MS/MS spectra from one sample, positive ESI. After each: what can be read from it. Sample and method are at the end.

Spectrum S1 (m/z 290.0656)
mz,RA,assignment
254.044,100,C14H8NO4+ (loss of 2 H2O)
198.055,27,C12H8NO2+ (loss of C2H4O4)
255.050,20,
226.048,17,C10H10O6+•
272.055,8,C14H10NO5+ (loss of H2O)
200.069,6,
227.054,5,
199.062,5,
216.063,5,
243.052,5,
170.061,4,
195.075,4,
244.054,4,
228.062,3,
230.042,3,
242.050,3,
208.042,2,
229.043,2,
199.038,2,
231.097,2,
188.031,2,
219.077,2,
Assignment: Ion C14H12NO6+, likely [M+H]+ of C14H11NO6; structure open. Eluted at 188 s.
Possible structures for C14H11NO6 [M+H]+ (probability): 18% 5-(3-carboxy-4-hydroxyanilino)-2-hydroxybenzoic acid, O=C(O)c1cc(Nc2ccc(O)c(C(=O)O)c2)ccc1O; 82% not listed

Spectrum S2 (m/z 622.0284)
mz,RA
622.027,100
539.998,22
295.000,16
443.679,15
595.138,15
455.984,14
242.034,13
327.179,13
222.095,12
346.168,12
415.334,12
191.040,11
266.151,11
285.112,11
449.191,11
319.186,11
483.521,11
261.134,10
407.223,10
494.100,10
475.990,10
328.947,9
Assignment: Not annotated. Eluted at 288 s.

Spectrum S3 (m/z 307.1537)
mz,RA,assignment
229.122,100,C15H17O2+ (loss of C2H6O3)
201.127,92,C14H17O+
183.117,69,C14H15+
187.112,65,C13H15O+
189.090,45,C12H13O2+
230.123,27,
211.111,25,C15H15O+ (loss of C2H8O4)
247.132,24,C15H19O3+ (loss of C2H4O2)
187.076,19,C12H11O2+
184.120,15,
188.117,11,
203.107,10,C13H15O2+
202.131,10,
185.097,9,C13H13O+
173.093,8,
173.132,8,C13H17+
196.087,8,
169.098,7,
173.059,7,C11H9O2+
181.069,6,
175.074,6,C11H11O2+
168.093,6,
Assignment: Ion C17H23O5+, likely [M+H]+ of C17H22O5; structure open. Eluted at 290 s.

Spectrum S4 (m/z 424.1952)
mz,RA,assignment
209.117,100,C12H17O3+
210.115,18,
371.076,16,
181.086,13,C10H13O3+
179.067,12,
178.101,12,
339.268,11,
216.130,10,
181.067,10,
379.255,10,
278.972,9,
291.022,8,
201.011,8,
189.151,7,
350.037,7,
309.189,7,
249.262,6,
371.146,6,
411.205,6,
309.145,6,
247.128,5,
194.093,5,
Assignment: The ion is C21H30NO8+. Eluted at 311 s.

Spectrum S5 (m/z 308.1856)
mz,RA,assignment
185.132,100,C14H17+
186.141,26,
213.127,25,C15H17O+ (loss of C2H9NO3)
231.133,23,
262.164,12,
216.090,12,
231.153,11,
189.084,11,
224.027,10,
232.138,9,
294.174,9,
214.134,9,
203.141,8,
278.073,8,
229.121,7,
172.099,7,
247.115,6,
165.063,6,
234.157,6,
196.119,5,
220.067,5,
Assignment: The ion is C17H26NO4+. Eluted at 347 s.
Possible structures for C17H22O4 [M+NH4]+ (probability): 10% laurenobiolide, C=C1C(=O)OC2CC(C)=CCCC(C)=CC(OC(C)=O)C12; 6% C=C1C(=O)OC2C1CCC(C)(OC(C)=O)C1CCC(=C)C21; 84% not listed

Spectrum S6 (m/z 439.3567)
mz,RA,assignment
203.179,100,C15H23+
189.164,27,C14H21+
191.179,27,C14H23+
204.183,12,
205.194,9,C15H25+
217.193,7,
201.163,7,C15H21+
249.184,7,C16H25O2+
231.211,6,C17H27+
190.169,6,
221.190,6,C15H25O+
192.182,4,
439.357,4,C30H47O2+ precursor
393.353,4,
215.182,3,
231.174,2,
193.123,2,
177.164,2,
229.197,2,
175.145,2,
187.147,2,
Assignment: The ion is C30H47O2+. Eluted at 379 s.

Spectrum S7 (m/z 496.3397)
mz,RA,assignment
184.072,100,C5H15NO4P+
313.273,54,C19H37O3+
431.658,14,
493.331,14,
314.224,13,C21H30O2+•
344.886,13,
453.953,12,
197.140,11,
493.460,11,
302.196,10,
172.118,10,
274.166,10,
397.922,9,
237.163,9,C18H21+
377.898,9,
330.080,9,
385.187,8,
244.212,8,
370.196,8,
432.220,8,
258.986,8,
298.070,8,
Assignment: The ion is C24H51NO7P+. Class: Glycerophospholipids. Eluted at 386 s.

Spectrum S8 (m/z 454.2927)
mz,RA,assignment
313.274,100,C19H37O3+
314.276,20,
282.279,14,C18H36NO+
283.288,3,
257.246,2,
203.145,2,
229.136,2,
373.240,2,
311.365,2,
Assignment: [M+H]+ of LPE 16:0, C21H44NO7P (rule-based lipid annotation). Eluted at 390 s.

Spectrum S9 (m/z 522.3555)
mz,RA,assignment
184.072,100,C9H12O4+•
431.166,10,
175.988,9,
291.095,7,
424.986,7,
386.477,7,
299.118,5,
280.949,5,
323.131,5,
474.205,4,
499.263,4,
337.279,4,
339.294,4,
345.209,4,
375.142,4,
487.264,3,
305.164,3,
509.916,3,
386.205,3,
289.009,3,
481.891,3,
465.238,3,
Assignment: The ion is C26H53NO7P+. Eluted at 397 s.

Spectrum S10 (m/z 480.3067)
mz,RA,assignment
339.287,100,
309.087,16,
458.180,15,
177.087,14,
353.191,14,
363.194,13,C17H32O6P+
349.188,12,
337.074,12,
287.193,12,
363.275,12,
340.291,11,
411.214,11,
223.096,11,C12H15O4+
472.304,11,
285.937,10,
308.283,10,
377.266,10,
461.384,9,
383.210,9,
227.097,9,
443.356,8,
273.101,7,
Assignment: Lipid: LPE 18:1 (C23H46NO7P, [M+H]+). Eluted at 399 s.

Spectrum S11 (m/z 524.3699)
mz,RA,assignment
184.073,100,C5H15NO4P+
341.304,16,C21H41O3+
185.085,9,
271.168,8,
524.378,8,
386.220,7,
187.116,7,
239.183,7,
331.231,7,
189.091,7,C12H13O2+
225.170,6,
209.141,6,
285.184,5,C19H25O2+
506.371,5,
454.315,5,
436.037,5,
493.296,5,
412.135,5,
508.379,5,
429.114,5,
433.935,4,
252.055,4,
Assignment: The ion is C26H55NO7P+. Eluted at 431 s.

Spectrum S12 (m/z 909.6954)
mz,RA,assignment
409.346,100,C29H45O+
205.158,32,C14H21O+
437.341,32,C30H45O2+
455.351,30,C30H47O3+
410.349,29,
203.180,25,C15H23+
456.356,10,
391.334,9,C29H43+
438.346,9,
249.184,8,C16H25O2+
206.162,6,
204.183,6,
411.354,6,
245.188,5,
189.163,4,C14H21+
201.164,4,C15H21+
207.174,4,
177.164,3,
329.245,3,
229.195,3,
191.183,3,
261.184,3,
Assignment: The ion is C60H93O6+. Eluted at 495 s.

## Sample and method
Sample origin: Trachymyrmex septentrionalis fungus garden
MS platform: maXis
Study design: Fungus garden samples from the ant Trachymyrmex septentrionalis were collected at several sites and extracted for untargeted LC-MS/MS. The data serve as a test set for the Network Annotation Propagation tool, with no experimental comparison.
Extract: dichloromethane/methanol
Method: C18 reversed phase, ESI, maXis Q-TOF
Material: fungus garden
Study: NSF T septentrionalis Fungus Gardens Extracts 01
